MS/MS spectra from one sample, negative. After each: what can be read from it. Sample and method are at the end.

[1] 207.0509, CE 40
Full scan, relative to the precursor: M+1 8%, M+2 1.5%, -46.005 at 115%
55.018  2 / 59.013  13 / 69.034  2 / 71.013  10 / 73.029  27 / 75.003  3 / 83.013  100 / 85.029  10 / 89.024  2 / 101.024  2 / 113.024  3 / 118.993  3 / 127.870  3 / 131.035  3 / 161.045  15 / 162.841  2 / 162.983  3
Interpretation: Fragment formulas: 161.045 C6H9O5-, 85.029 C4H5O2-, 83.013 C4H3O2-, 73.029 C3H5O2-, 71.013 C3H3O2-, 59.013 C2H3O2-. Composition C7H11O7-; not identified further. Elutes at 81 s.

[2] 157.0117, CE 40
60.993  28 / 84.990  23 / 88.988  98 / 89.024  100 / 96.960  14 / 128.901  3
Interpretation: Composition C4H6NaO5-; not identified further. Another ion of the same compound would help confirm this. Elutes at 82 s.

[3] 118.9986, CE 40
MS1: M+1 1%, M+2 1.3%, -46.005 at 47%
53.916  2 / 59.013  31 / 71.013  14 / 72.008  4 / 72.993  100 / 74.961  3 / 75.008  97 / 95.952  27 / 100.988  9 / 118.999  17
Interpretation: Composition C3H3O5-; not identified further. Elutes at 85 s.

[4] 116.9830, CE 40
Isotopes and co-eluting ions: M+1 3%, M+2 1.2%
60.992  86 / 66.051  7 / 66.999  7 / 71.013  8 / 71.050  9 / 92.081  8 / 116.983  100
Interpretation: C3HO5-; most likely C3H2O5 as [M-H]-. No structure assigned. Elutes at 93 s.
Chance of each structure for C3H2O5 [M-H]-: 0.16 carboxy 2-oxoacetate, O=CC(=O)OC(=O)O; 0.11 O=C1OC(=O)C(O)O1 (in silico); 0.03 1,2,6,7-tetraoxaspiro[2.4]heptan-4-one, O=C1COOC12OO2; 0.03 Mesoxalic acid, O=C(O)C(=O)C(=O)O; 0.67 something else

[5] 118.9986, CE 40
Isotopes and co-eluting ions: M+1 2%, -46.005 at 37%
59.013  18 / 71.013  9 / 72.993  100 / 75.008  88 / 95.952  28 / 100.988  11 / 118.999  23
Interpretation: Peaks explained: 75.008 C2H3O3-, 72.993 C2HO3-. Composition C3H3O5-; not identified further. Elutes at 96 s.

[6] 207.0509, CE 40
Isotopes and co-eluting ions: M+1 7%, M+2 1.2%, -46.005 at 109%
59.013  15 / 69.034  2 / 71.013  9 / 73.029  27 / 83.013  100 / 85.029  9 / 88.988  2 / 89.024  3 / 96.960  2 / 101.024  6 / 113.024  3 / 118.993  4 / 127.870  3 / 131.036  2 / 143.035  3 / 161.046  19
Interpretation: Peaks explained: 161.046 C6H9O5-, 85.029 C4H5O2-, 83.013 C4H3O2-, 73.029 C3H5O2-, 71.013 C3H3O2-, 59.013 C2H3O2-. Composition C7H11O7-; not identified further. Elutes at 102 s.

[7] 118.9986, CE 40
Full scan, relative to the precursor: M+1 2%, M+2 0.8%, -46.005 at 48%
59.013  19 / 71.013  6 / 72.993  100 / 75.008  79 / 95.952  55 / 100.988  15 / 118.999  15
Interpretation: Assigned ions: 100.988 C3HO4-, 75.008 C2H3O3-, 72.993 C2HO3-. Composition C3H3O5-; not identified further. Elutes at 107 s.

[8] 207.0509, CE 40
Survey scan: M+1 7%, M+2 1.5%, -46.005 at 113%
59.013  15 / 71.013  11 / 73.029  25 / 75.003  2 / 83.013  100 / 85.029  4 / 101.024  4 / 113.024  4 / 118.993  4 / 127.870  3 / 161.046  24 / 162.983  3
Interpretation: Composition C7H11O7-; not identified further. Elutes at 113 s.

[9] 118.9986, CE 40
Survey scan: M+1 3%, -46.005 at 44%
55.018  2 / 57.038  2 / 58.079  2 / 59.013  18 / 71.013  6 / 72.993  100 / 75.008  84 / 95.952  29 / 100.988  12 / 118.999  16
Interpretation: Composition C3H3O5-; not identified further. Elutes at 118 s.

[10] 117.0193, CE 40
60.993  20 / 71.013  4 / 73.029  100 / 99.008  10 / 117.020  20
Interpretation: Composition C4H5O4-; not identified further. Elutes at 122 s.

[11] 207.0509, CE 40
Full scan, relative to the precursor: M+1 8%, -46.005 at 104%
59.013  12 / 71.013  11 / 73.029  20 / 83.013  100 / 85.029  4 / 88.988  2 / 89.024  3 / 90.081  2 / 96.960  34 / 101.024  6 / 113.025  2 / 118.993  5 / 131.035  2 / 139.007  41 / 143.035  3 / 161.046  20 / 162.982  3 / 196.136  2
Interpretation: Composition C7H11O7-; not identified further. Elutes at 124 s.

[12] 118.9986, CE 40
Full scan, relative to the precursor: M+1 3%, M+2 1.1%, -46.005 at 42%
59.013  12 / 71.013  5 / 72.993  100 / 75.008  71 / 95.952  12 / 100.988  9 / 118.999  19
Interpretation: Composition C3H3O5-; not identified further. Elutes at 129 s.

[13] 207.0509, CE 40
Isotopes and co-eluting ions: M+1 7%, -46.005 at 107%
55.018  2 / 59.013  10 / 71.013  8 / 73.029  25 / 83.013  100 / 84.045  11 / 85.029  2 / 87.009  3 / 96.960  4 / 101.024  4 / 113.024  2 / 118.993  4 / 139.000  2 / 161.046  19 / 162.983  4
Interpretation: Composition C7H11O7-; not identified further. Elutes at 135 s.

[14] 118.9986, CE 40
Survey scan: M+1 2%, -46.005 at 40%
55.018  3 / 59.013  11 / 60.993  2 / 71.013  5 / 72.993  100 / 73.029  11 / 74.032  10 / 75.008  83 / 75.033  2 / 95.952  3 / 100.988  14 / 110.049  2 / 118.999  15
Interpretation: Composition C3H3O5-; not identified further. Elutes at 140 s.

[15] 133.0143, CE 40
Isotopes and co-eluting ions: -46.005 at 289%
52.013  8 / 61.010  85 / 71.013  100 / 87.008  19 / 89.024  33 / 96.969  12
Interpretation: Composition C4H5O5-; not identified further. Elutes at 143 s.

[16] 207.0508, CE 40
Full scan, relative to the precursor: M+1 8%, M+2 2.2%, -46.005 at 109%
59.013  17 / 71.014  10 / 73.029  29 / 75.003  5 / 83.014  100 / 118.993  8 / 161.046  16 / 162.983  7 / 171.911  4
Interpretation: Composition C7H11O7-; not identified further. Elutes at 146 s.

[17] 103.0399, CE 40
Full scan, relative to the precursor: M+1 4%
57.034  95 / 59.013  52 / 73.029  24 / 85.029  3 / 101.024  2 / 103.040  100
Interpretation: Fragments: 73.029 C3H5O2-, 59.013 C2H3O2-, 57.034 C3H5O-. Composition C4H7O3-; not identified further. Elutes at 150 s.

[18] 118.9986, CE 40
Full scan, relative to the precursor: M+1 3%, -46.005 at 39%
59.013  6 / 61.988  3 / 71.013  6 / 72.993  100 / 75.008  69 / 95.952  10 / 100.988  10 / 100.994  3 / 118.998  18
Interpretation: Assigned ions: 100.988 C3HO4-, 75.008 C2H3O3-, 72.993 C2HO3-. Composition C3H3O5-; not identified further. Elutes at 151 s.

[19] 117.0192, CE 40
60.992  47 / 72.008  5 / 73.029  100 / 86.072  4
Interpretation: Composition C4H5O4-; not identified further. Elutes at 154 s.

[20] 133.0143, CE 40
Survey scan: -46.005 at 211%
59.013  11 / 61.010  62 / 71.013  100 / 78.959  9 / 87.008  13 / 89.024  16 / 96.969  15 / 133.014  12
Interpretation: Composition C4H5O5-; not identified further. Elutes at 156 s.

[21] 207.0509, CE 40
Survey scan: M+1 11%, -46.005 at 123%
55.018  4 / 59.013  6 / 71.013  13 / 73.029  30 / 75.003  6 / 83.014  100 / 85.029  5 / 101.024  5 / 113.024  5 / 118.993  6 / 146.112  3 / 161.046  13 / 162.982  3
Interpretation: Composition C7H11O7-; not identified further. Elutes at 156 s.

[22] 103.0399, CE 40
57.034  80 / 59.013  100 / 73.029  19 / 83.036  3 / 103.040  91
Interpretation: Composition C4H7O3-; not identified further. Elutes at 161 s.

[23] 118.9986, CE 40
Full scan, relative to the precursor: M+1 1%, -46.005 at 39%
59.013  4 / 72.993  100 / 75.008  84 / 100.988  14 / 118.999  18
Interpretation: Composition C3H3O5-; not identified further. Elutes at 161 s.

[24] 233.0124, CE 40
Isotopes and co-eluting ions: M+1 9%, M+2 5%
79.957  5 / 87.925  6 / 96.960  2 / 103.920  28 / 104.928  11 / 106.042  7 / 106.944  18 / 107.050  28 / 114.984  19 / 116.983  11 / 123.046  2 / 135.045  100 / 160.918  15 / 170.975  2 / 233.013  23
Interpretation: C8H9O6S-; most likely C8H10O6S as [M-H]-. No structure assigned. Elutes at 165 s.
Chance of each structure for C8H10O6S [M-H]-: 0.19 O=S(=O)(O)Oc1ccc(C(O)CO)cc1 (in silico); 0.81 something else

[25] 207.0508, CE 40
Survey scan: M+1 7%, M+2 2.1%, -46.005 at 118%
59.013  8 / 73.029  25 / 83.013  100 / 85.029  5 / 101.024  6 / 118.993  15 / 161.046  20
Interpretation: Composition C7H11O7-; not identified further. Elutes at 167 s.

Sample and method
Organism or sample type: Canis lupus familiaris
MS platform: Thermo Q Exactive Orbitrap
Study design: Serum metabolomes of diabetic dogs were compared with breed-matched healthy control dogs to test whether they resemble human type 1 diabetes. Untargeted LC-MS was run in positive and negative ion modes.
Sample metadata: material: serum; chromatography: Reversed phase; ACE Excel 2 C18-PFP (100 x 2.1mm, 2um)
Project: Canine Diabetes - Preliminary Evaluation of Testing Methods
